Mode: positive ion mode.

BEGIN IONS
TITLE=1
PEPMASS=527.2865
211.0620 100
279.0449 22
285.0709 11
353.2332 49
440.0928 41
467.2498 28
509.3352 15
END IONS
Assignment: Unassigned. Retention time: 22.2 min.

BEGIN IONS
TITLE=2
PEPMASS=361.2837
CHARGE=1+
67.0558 23
72.0825 23
81.0708 22 C6H9+
129.0694 22 C10H9+
147.0803 33 C10H11O+
151.0747 17 C9H11O2+
163.0763 21 C10H11O2+
175.0764 20 C11H11O2+
245.1909 32 C17H25O+
255.1736 21
273.1858 33 C18H25O2+ (loss of C4H12N2)
290.2127 24 C18H28NO2+ (loss of C4H9N)
344.2587 100 C22H34NO2+ (loss of NH3)
361.2856 95 C22H37N2O2+ (precursor)
END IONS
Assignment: The ion is C22H37N2O2+. Retention time: 22.5 min.

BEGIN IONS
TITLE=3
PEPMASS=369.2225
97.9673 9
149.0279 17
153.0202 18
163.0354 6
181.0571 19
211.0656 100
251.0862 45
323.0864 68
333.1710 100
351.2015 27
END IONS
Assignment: Unassigned. Retention time: 20.6 min.

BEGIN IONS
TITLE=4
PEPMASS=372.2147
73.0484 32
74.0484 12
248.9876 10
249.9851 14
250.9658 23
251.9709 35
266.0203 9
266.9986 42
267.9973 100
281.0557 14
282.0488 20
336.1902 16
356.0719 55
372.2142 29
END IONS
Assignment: No annotation. Retention time: 20.7 min.

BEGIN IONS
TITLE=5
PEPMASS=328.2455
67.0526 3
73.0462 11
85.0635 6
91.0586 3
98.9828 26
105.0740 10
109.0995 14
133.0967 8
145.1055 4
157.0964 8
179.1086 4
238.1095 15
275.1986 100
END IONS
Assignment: No confident match or formula. Retention time: 22.5 min.

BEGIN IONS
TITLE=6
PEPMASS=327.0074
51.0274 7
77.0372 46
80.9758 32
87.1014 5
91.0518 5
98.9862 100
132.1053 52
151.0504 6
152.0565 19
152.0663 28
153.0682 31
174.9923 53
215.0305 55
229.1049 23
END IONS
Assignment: Unassigned. Retention time: 21.0 min.

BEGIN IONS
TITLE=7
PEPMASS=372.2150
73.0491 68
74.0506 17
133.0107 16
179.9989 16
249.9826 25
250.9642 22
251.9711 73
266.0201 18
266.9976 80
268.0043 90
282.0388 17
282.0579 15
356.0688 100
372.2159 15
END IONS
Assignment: No annotation. Retention time: 21.9 min.

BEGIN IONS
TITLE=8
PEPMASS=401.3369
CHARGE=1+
72.0843 7
81.0702 4 C6H9+
98.0632 3
214.1305 2
231.2084 7 C12H27N2O2+
267.2440 4 C16H31N2O+
348.2680 3
348.2915 31 C22H38NO2+ (loss of 2 H2O + NH3)
365.3151 32 C22H41N2O2+ (loss of 2 H2O)
366.3022 30 C22H40NO3+ (loss of H2O + NH3)
383.3267 46 C22H43N2O3+ (loss of H2O)
384.3034 5
384.3232 8
401.3373 100 C22H45N2O4+ (precursor)
END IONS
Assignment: Ion C22H45N2O4+, likely [M+H]+ of C22H44N2O4; structure open. Class: Fatty Acyls. Retention time: 20.9 min.

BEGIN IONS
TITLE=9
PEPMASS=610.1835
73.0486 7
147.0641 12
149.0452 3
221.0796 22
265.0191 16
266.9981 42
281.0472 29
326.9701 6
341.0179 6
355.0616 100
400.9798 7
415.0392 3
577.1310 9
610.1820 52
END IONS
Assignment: Unknown. Retention time: 22.0 min.

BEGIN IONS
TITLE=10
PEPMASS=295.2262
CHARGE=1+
55.0577 23
67.0570 42
79.0565 32
91.0563 22
93.0706 20 C7H9+
95.0863 25 C7H11+
97.1024 20 C7H13+
107.0888 17
133.1031 15
151.1113 25 C10H15O+
163.1125 16 C11H15O+
171.1049 23
277.2153 100 C18H29O2+ (loss of H2O)
295.2291 57 C18H31O3+ (precursor)
END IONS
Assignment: The ion is C18H31O3+. Retention time: 22.8 min.

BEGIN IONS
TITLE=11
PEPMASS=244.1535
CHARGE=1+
56.9684 16
57.0709 52 C4H9+
69.0708 7 C5H9+
74.9527 4
83.0521 12
85.0673 8
86.0958 100 C5H12N+
132.1117 10
140.9551 5
END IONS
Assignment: The ion is C12H22NO4+. Class: Carboxylic acids and derivatives. Retention time: 22.4 min.

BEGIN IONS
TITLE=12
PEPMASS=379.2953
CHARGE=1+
72.0833 13
81.0720 8
129.0706 9 C10H9+
147.0805 15 C10H11O+
163.0752 8 C10H11O2+
175.0766 13 C11H11O2+
227.1793 8
245.1887 16 C17H25O+
255.1755 11
273.1846 16
290.2121 13 C18H28NO2+ (loss of C4H11NO)
344.2590 72 C22H34NO2+ (loss of H2O + NH3)
361.2861 100 C22H37N2O2+ (loss of H2O)
379.2966 43 C22H39N2O3+ (precursor)
END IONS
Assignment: Ion C22H39N2O3+, likely [M+H]+ of C22H38N2O3; structure open. Retention time: 22.3 min.

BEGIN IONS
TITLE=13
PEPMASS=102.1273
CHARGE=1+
58.0662 100 C3H8N+ (loss of C3H8)
60.9864 28
60.9913 5
74.0956 5 C4H12N+ (loss of C2H4)
74.1029 21
102.1238 9
END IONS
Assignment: Ion C6H16N+, likely [M+H]+ of C6H15N; structure open. Class: Organonitrogen compounds. Retention time: 20.6 min.
Candidates for C6H15N [M+H]+, with the chance of each: Triethylamine, CCN(CC)CC: 0.30; 1,3-Dimethylbutylamine, CC(C)CC(C)N: 0.13; hexylamine, CCCCCCN: 0.09; something else: 0.48

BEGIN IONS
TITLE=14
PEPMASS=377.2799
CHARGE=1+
67.0561 19
70.0671 45
81.0703 21 C6H9+
129.0693 14 C10H9+
147.0801 24 C10H11O+
151.0765 15 C9H11O2+
175.1129 16 C12H15O+
185.0988 14
245.1886 22
273.1843 28 C18H25O2+
330.2437 86 C21H32NO2+ (loss of CH5NO)
359.2654 77
360.2526 23 C22H34NO3+ (loss of NH3)
377.2799 100 C22H37N2O3+ (precursor)
END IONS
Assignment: The ion is C22H37N2O3+. Retention time: 21.8 min.

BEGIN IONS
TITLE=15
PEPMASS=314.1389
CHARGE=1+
77.0422 6
79.0536 3
91.0554 8 C7H7+
93.0719 2
103.0546 28 C8H7+
120.0804 100 C8H10N+
121.0668 2
130.0617 2
141.0692 5 C11H9+
146.0578 3
166.0877 16
250.1382 1
268.1165 2
268.1371 12
END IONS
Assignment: Ion C18H20NO4+, likely [M+H]+ of C18H19NO4; structure open. Retention time: 20.0 min.
Candidates for C18H19NO4 [M+H]+, with the chance of each: O=C(NC(Cc1ccccc1)C(=O)O)C(O)Cc1ccccc1 (in silico): 0.13; O=C(CCc1ccc(O)cc1)NC(Cc1ccccc1)C(=O)O: 0.06; 2-[[2-(4-methoxyphenyl)acetyl]amino]-3-phenylpropanoic acid, COc1ccc(CC(=O)NC(Cc2ccccc2)C(=O)O)cc1: 0.04; something else: 0.77

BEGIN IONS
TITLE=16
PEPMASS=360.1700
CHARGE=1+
128.0490 18 C9H6N+
129.0691 65 C10H9+
130.0611 20 C4H8N3O2+
144.0789 60
154.0668 25
156.0802 100 C11H10N+
157.0868 28
158.0920 59 C6H12N3O2+
168.0783 75
170.1008 12
196.0760 72 C13H10NO+
269.1180 15 C15H15N3O2+•
307.1814 12
343.1256 12
END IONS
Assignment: Ion C22H22N3O2+, likely [M+H]+ of C22H21N3O2; structure open. Retention time: 20.1 min.
Candidates for C22H21N3O2 [M+H]+, with the chance of each: Cc1ccc(N2CC(=O)N3C(Cc4c([nH]c5ccccc45)C3C)C2=O)cc1: 0.10; something else: 0.90

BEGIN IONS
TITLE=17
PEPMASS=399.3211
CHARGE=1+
70.0643 23 C4H8N+
81.0724 13
105.0739 12
147.1173 9 C11H15+
259.1927 9
316.2409 7
316.2612 34
334.2614 44 C20H34N2O2+•
353.1993 15
363.2802 33
363.2999 98 C22H39N2O2+ (loss of 2 H2O)
364.2812 26
381.2857 8
381.3109 100 C22H41N2O3+ (loss of H2O)
END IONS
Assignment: Ion C22H43N2O4+, likely [M+H]+ of C22H42N2O4; structure open. Retention time: 22.3 min.

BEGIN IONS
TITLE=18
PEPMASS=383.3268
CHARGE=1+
55.0556 2
67.0553 2
70.0667 2
72.0826 10
81.0719 2
91.0567 2
93.0695 3
105.0688 2
121.0994 2
150.1237 2
330.2635 3
330.2806 5 C22H36NO+ (loss of 2 H2O + NH3)
348.2898 62 C22H38NO2+ (loss of H2O + NH3)
365.3156 100 C22H41N2O2+ (loss of H2O)
END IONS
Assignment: Ion C22H43N2O3+, likely [M+H]+ of C22H42N2O3; structure open. Retention time: 22.8 min.

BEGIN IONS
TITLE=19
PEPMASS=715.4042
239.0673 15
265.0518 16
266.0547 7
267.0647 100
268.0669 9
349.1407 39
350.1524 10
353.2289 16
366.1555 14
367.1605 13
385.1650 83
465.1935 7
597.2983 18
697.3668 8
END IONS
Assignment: No confident match or formula. Retention time: 20.2 min.

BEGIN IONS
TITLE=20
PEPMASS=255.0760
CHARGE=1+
72.9365 3
95.0877 7
110.9761 3
113.0377 4
127.0537 20 C10H7+
132.9013 14
140.0524 17
154.0676 48
155.0649 13
167.0576 9
180.0701 5
181.0768 80 C12H9N2+ (loss of C2H2O3)
209.0711 24 C13H9N2O+ (loss of CH2O2)
237.0663 100 C14H9N2O2+ (loss of H2O)
END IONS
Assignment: Ion C14H11N2O3+, likely [M+H]+ of C14H10N2O3; structure open. Retention time: 22.0 min.

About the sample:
Source given for the study: vinegar
Mass spectrometer: Agilent 5977B,  TripleTOF5600
Material: commercial vinegar
Project: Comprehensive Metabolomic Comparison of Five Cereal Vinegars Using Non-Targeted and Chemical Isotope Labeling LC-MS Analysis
Tags: GC-MS, LC-MS
